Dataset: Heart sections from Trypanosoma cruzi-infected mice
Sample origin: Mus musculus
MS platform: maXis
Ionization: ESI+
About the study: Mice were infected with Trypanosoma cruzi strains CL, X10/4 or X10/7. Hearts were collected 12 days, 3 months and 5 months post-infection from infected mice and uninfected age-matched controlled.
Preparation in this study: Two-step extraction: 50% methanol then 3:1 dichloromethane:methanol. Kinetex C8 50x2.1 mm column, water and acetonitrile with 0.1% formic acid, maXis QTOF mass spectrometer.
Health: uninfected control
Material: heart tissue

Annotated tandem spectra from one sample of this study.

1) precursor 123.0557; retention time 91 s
strong (>30%): 123.0551 [C6H7N2O+ (precursor)] 80.0489 [C5H6N+ (loss of HNCO)]
medium (5-30%): 96.0432 [C5H6NO+ (loss of HCN)] 78.0348 [C5H4N+ (loss of CH3NO)]
weak (<5%): 79.0395 106.0248 105.0460 78.9825
Annotation?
C6H6N2O, seen as [M+H]+; assigned to Nicotinamide, NC(=O)c1cccnc1. Likely class: Pyridines and derivatives.
Ranked candidates for C6H6N2O [M+H]+: Nicotinamide, NC(=O)c1cccnc1 0.90 | something else 0.10

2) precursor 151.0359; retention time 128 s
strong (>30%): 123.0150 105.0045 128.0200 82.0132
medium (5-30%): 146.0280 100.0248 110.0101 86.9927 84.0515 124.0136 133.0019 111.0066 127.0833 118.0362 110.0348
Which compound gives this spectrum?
Unassigned.

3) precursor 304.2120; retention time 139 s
strong (>30%): 85.0282 [C4H5O2+]
medium (5-30%): 81.0699 [C6H9+] 304.2105 [C15H30NO5+ (precursor)] 225.1133 144.1013 [C7H14NO2+ (loss of C8H16O3)] 125.0573 121.1041 109.0669 84.0840 120.0851 86.0316 129.0744 83.0845 [C6H11+] 103.0386 [C4H7O3+] 221.0353 123.0792 [C8H11O+ (loss of C7H19NO4)] 99.0445 [C5H7O2+] 137.0972 [C9H13O+ (loss of C6H17NO4)]
Which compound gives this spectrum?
Fragments are those of a acylcarnitine. Mass fits CAR 8:0;O, C15H29NO5, as [M+H]+.

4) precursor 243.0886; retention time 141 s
strong (>30%): 243.0877 [C12H11N4O2+ (precursor)] 172.0881 [C10H10N3+ (loss of C2HNO2)] 216.0763 [C11H10N3O2+ (loss of HCN)] 170.0710 [C10H8N3+ (loss of C2H3NO2)] 198.0675 [C11H8N3O+ (loss of CH3NO)] 130.0653 [C9H8N+ (loss of C3H3N3O2)]
medium (5-30%): 103.0549 [C8H7+ (loss of C4H4N4O2)] 145.0755 [C9H9N2+ (loss of C3H2N2O2)] 168.0560 81.0690 118.0676 171.0738 121.1023 217.0809 119.0828 104.0495 [C7H6N+ (loss of C5H5N3O2)] 143.0665 116.0522
Which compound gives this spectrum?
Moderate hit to lumichrome, Cc1cc2nc3[nH]c(=O)[nH]c(=O)c3nc2cc1C; C12H10N4O2 as [M+H]+. The formula is firmer than the structure. Class: Organoheterocyclic compounds / Pteridines and derivatives.

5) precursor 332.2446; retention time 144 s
strong (>30%): 85.0280 [C4H5O2+]
medium (5-30%): 137.0470 81.0693 [C6H9+] 135.1182 [C10H15+ (loss of C7H19NO5)] 123.0822 [C8H11O+] 136.0618 [C4H10NO4+ (loss of C13H24O)] 129.0828
weak (<5%): 83.0863 [C6H11+] 95.0840 [C7H11+] 109.0657 [C7H9O+] 79.0511 123.1192 144.1009 97.0629 241.0962 273.1722 169.0888 121.0648
Annotation?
Level 3: CAR 10:0;O | C17H33NO5 | [M+H]+.

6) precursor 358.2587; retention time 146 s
strong (>30%): 85.0277 [C4H5O2+]
medium (5-30%): 95.0847 [C7H11+] 123.0807 [C8H11O+] 358.2584 [C19H36NO5+ (precursor)] 81.0702 [C6H9+] 79.0535 [C6H7+] 86.0325 111.0475 93.0686 [C7H9+] 109.0652 [C7H9O+]
weak (<5%): 144.1018 [C7H14NO2+] 97.0644 [C6H9O+] 84.0823 [C5H10N+] 119.0855 164.1470 103.0388 109.0512 129.0710
What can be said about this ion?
[M+H]+ of CAR 12:1;O, C19H35NO5 (rule-based lipid annotation).

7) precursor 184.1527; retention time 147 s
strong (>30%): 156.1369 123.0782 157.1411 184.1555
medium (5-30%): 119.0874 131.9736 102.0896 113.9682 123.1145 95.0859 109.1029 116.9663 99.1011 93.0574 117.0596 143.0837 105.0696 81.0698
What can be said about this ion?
No annotation.

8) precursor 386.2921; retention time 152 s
strong (>30%): 85.0284 [C4H5O2+]
medium (5-30%): 386.2926 [C21H40NO5+ (precursor)] 229.1087 [C11H17O5+ (loss of C10H23N)] 144.1033 [C7H14NO2+] 86.0324 81.0696 [C6H9+]
weak (<5%): 79.0537 [C6H7+] 95.0860 [C7H11+] 84.0815 [C5H10N+] 109.1000 171.0135 230.1144 123.0818 231.1251 121.1021 97.0645 107.0823
Best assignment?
Fragments are those of a acylcarnitine. Mass fits CAR 14:1;O, C21H39NO5, as [M+H]+. The places of the oxygens and of any double bond are not determined.

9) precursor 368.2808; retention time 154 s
strong (>30%): 85.0284 [C4H5O2+]
medium (5-30%): 368.2775 [C21H38NO4+ (precursor)] 81.0685 [C6H9+] 95.0856 [C7H11+] 109.1014 [C8H13+] 241.1463 227.1287 [C12H19O4+ (loss of C9H19N)] 93.0722 123.0797 [C8H11O+] 144.1007 [C7H14NO2+]
weak (<5%): 84.0833 105.0725 86.0317 91.0531 101.0584 151.1096 133.1007 97.1008
What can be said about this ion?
The ion is C21H38NO4+. Likely class: Fatty Acyls.

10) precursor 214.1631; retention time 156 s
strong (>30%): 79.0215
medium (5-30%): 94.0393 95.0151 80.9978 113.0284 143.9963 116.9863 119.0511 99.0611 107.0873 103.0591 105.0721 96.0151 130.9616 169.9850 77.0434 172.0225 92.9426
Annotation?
Unknown.

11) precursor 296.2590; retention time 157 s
strong (>30%): 81.0694 [C6H9+] 93.0706 [C7H9+] 91.0546 [C7H7+] 95.0853 [C7H11+] 279.2333 [C18H31O2+ (loss of NH3)] 280.2704
medium (5-30%): 79.0539 [C6H7+] 107.0839 [C8H11+ (loss of C10H23NO2)] 83.0495 [C5H7O+] 123.0813 [C8H11O+ (loss of C10H23NO)] 95.0500 [C6H7O+] 137.0597 [C8H9O2+ (loss of C10H25N)] 296.2608 [C18H34NO2+ (precursor)] 123.1165 [C9H15+ (loss of C9H19NO2)] 136.1158 280.2384 121.1011 [C9H13+ (loss of C9H21NO2)] 147.1170 [C11H15+ (loss of C7H19NO2)]
What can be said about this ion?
The ion is C18H34NO2+.

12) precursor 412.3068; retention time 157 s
strong (>30%): 85.0281 [C4H5O2+]
medium (5-30%): 412.3086 [C23H42NO5+ (precursor)] 95.0857 [C7H11+] 144.1028 [C7H14NO2+] 84.0803 [C5H10N+] 93.0691 [C7H9+]
weak (<5%): 86.0332 79.0531 [C6H7+] 123.0814 129.0804 91.0554 81.0703 184.0748
Which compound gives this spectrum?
Lipid: CAR 16:2;O (C23H41NO5, [M+H]+).

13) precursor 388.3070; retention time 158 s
strong (>30%): 85.0279 [C4H5O2+] 229.1096
medium (5-30%): 388.3063 [C21H42NO5+ (precursor)] 386.1284 230.1129 171.0136 231.1226 [C11H19O5+ (loss of C10H23N)] 214.0873 106.0628 123.0813 [C8H11O+] 92.0489 [C6H6N+] 95.0864 [C7H11+] 386.2891 95.0481 [C6H7O+] 144.1030 [C7H14NO2+]
weak (<5%): 111.0807 [C7H11O+] 110.0353 202.0994
Which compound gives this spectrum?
acylcarnitine; CAR 14:0;O; C21H41NO5; [M+H]+. Only the carbons, unsaturation and extra oxygens of the chain are known.

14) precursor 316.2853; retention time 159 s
strong (>30%): 81.0697 [C6H9+] 95.0854 [C7H11+] 93.0692 [C7H9+] 91.0526 [C7H7+] 298.2766 [C18H36NO2+ (loss of H2O)] 105.0691 [C8H9+]
medium (5-30%): 79.0541 [C6H7+] 83.0844 [C6H11+] 84.0798 [C5H10N+] 135.1187 [C10H15+ (loss of C8H23NO3)] 280.2628 [C18H34NO+ (loss of 2 H2O)] 263.2359 [C18H31O+ (loss of 2 H2O + NH3)] 95.0510 [C6H7O+] 151.1086 119.0865 [C9H11+ (loss of C9H27NO3)] 108.0442 193.1022 117.0687 [C9H9+ (loss of C9H29NO3)]
Identity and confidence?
The ion is C18H38NO3+.

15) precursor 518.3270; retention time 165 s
strong (>30%): 184.0753 86.0968 [C5H12N+] 125.0006 104.1071 [C5H14NO+]
medium (5-30%): 518.3251 [C26H49NO7P+ (precursor)] 98.9848 [H4O4P+] 185.0779
weak (<5%): 81.0698 [C6H9+] 95.0854 [C7H11+] 500.3072 119.0854 87.0988 123.0809 105.1085 107.0875 143.0110
Which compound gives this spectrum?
Lipid: LPC 18:3 (C26H48NO7P, [M+H]+).

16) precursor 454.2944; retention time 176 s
strong (>30%): 313.2760 [C19H37O3+ (loss of C2H8NO4P)] 282.2802 [C18H36NO+ (loss of C3H9O6P)]
medium (5-30%): 98.9839 [H4O4P+] 314.2761 81.0706 [C6H9+] 454.2978 [C21H45NO7P+ (precursor)] 95.0864 [C7H11+] 283.2818 85.0271 [C4H5O2+] 216.0661 85.0965 155.0126
weak (<5%): 79.0556 [C6H7+] 124.0172 125.0053 142.0262 [C2H9NO4P+] 394.2560 393.2427
What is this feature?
Fragments are those of a lysophosphatidylethanolamine. Mass fits LPE 16:0, C21H44NO7P, as [M+H]+. The spectrum gives chain length, not branching or attachment site.

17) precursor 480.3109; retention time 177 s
strong (>30%): 339.2913 [C21H39O3+ (loss of C2H8NO4P)] 125.0001 184.0745 86.0968 [C5H12N+]
medium (5-30%): 98.9849 [H4O4P+] 104.1075 [C5H14NO+] 81.0702 [C6H9+] 83.0851 [C6H11+] 337.2766 [C21H37O3+ (loss of C2H10NO4P)] 340.2939 308.2964 [C20H38NO+ (loss of C3H9O6P)] 95.0860 [C7H11+] 93.0708 [C7H9+] 107.0854 [C8H11+] 480.3126 [C23H47NO7P+ (precursor)] 79.0546 [C6H7+] 135.1174 [C10H15+] 121.1010 [C9H13+]
What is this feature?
The ion is C23H47NO7P+. Likely class: Glycerophospholipids.

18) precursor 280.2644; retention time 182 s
strong (>30%): 81.0700 [C6H9+ (loss of C12H25NO)] 95.0856 [C7H11+ (loss of C11H23NO)] 93.0706 [C7H9+ (loss of C11H25NO)] 79.0543 [C6H7+]
medium (5-30%): 83.0851 [C6H11+ (loss of C12H23NO)] 109.1025 [C8H13+ (loss of C10H21NO)] 121.1016 [C9H13+ (loss of C9H21NO)] 95.0481 [C6H7O+ (loss of C12H27N)] 97.1017 [C7H13+ (loss of C11H21NO)] 280.2642 [C18H34NO+ (precursor)] 245.2258 [C18H29+ (loss of H2O + NH3)] 105.0447 94.0764 91.0535 [C7H7+ (loss of C11H27NO)] 107.0876 105.0689 [C8H9+ (loss of C10H25NO)] 247.2460 149.1279
Annotation?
The ion is C18H34NO+.

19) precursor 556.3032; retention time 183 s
strong (>30%): 415.2839 [C26H39O4+ (loss of C2H8NO4P)] 91.0538 [C7H7+] 79.0540 [C6H7+] 81.0699 [C6H9+] 105.0698 [C8H9+] 93.0703 [C7H9+]
medium (5-30%): 117.0691 [C9H9+] 413.2700 119.0856 [C9H11+] 416.2881 131.0867 [C10H11+] 105.0448 95.0859 [C7H11+] 145.1017 [C11H13+] 143.0854 [C11H11+] 95.0487 [C6H7O+] 107.0850 [C8H11+] 133.0992
Best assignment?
The ion is C28H47NO8P+. Likely class: Glycerophospholipids.

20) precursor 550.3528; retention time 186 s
strong (>30%): 184.0744 86.0965 [C5H12N+] 125.0004
medium (5-30%): 104.1076 [C5H14NO+] 98.9846 [H4O4P+] 185.0774
weak (<5%): 548.3721 87.0989 143.0121 81.0691
What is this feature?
The ion is C27H53NO8P+. Likely class: Glycerophospholipids.

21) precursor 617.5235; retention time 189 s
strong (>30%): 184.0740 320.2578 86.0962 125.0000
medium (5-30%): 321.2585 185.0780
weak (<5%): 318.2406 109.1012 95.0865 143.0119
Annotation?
Unassigned.

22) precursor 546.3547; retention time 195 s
strong (>30%): 184.0746 86.0964 [C5H12N+] 124.9996 104.1071 [C5H14NO+]
medium (5-30%): 487.2776 [C23H45NaO7P+ (loss of C3H9N)] 98.9842
weak (<5%): 87.1012 233.1929 185.0777 341.3081 146.9816 546.3579 [C26H54NNaO7P+ (precursor)] 95.0852 544.3342 488.2802
What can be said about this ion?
The ion is C26H54NNaO7P+. Likely class: Glycerophospholipids.

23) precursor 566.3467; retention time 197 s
strong (>30%): 184.0744 124.9998 86.0964 [C5H12N+] 425.3267 [C25H45O5+ (loss of C2H8NO4P)]
medium (5-30%): 85.0283 [C4H5O2+] 310.3101 [C20H40NO+] 104.1072 [C5H14NO+] 98.9840 [H4O4P+] 159.0659 [C7H11O4+] 95.0857 [C7H11+] 426.3355 [C21H49NO5P+ (loss of C6H4O4)] 185.0775
weak (<5%): 81.0689 [C6H9+] 143.0104 [C2H8O5P+] 341.3062 201.1123 83.0854 85.1013
What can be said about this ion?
The ion is C27H53NO9P+. Likely class: Glycerophospholipids.

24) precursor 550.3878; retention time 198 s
strong (>30%): 184.0740 86.0960 [C5H12N+] 125.0001 104.1072 [C5H14NO+]
medium (5-30%): 550.3869 [C28H57NO7P+ (precursor)] 98.9839 [H4O4P+] 185.0775
weak (<5%): 87.1004 143.0120 81.0700 83.0841 105.1108 97.1019
What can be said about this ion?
lysophosphatidylcholine; LPC 20:1; C28H56NO7P; [M+H]+.

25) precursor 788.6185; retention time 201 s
strong (>30%): 184.0743
medium (5-30%): 86.0964 [C5H12N+] 125.0000 185.0773
What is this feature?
PC 36:1, C44H86NO8P, [M+H]+; phosphatidylcholine by its class-specific fragments. Sum composition; the individual chains are not resolved.

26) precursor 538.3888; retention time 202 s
strong (>30%): 184.0746 86.0965 [C5H12N+] 125.0000 104.1071 [C5H14NO+]
medium (5-30%): 538.3895 [C27H57NO7P+ (precursor)] 98.9844 [H4O4P+] 185.0786
weak (<5%): 143.0101 535.3251 355.3232 87.0985
Identity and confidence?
lysophosphatidylcholine; LPC 19:0; C27H56NO7P; [M+H]+.

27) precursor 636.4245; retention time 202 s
strong (>30%): 184.0748 86.0968 [C5H12N+]
medium (5-30%): 125.0002 185.0795
weak (<5%): 81.0692 79.0553 87.1007 98.9835 104.1074 636.4246 [C32H63NO9P+ (precursor)] 83.0853 143.0088
What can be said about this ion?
The ion is C32H63NO9P+.

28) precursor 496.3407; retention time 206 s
strong (>30%): 184.0737 86.0961 [C5H12N+] 125.0002 104.1069 [C5H14NO+]
medium (5-30%): 496.3384 [C24H51NO7P+ (precursor)] 85.0283 [C4H5O2+] 185.0772 198.1516
weak (<5%): 87.1001 98.9843 [H4O4P+] 81.0700 [C6H9+] 109.1005 [C8H13+] 95.0831 105.1091 478.3240 313.2751 143.0089 83.0482
Best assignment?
LPC 16:0, C24H50NO7P, [M+H]+; lysophosphatidylcholine by its class-specific fragments.

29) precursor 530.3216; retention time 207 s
strong (>30%): 387.2902 [C25H39O3+ (loss of C2H10NO4P)] 79.0535 [C6H7+] 91.0542 [C7H7+] 81.0694 [C6H9+] 386.2796 [C21H41NO3P+ (loss of C6H8O4)] 93.0692 [C7H9+]
medium (5-30%): 105.0702 [C8H9+] 95.0850 [C7H11+] 389.3064 [C25H41O3+ (loss of C2H8NO4P)] 117.0699 [C9H9+] 131.0854 [C10H11+] 388.2913 105.0443 92.0580 119.0861 [C9H11+] 184.0740 385.2738 132.0891
Annotation?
The ion is C27H49NO7P+.
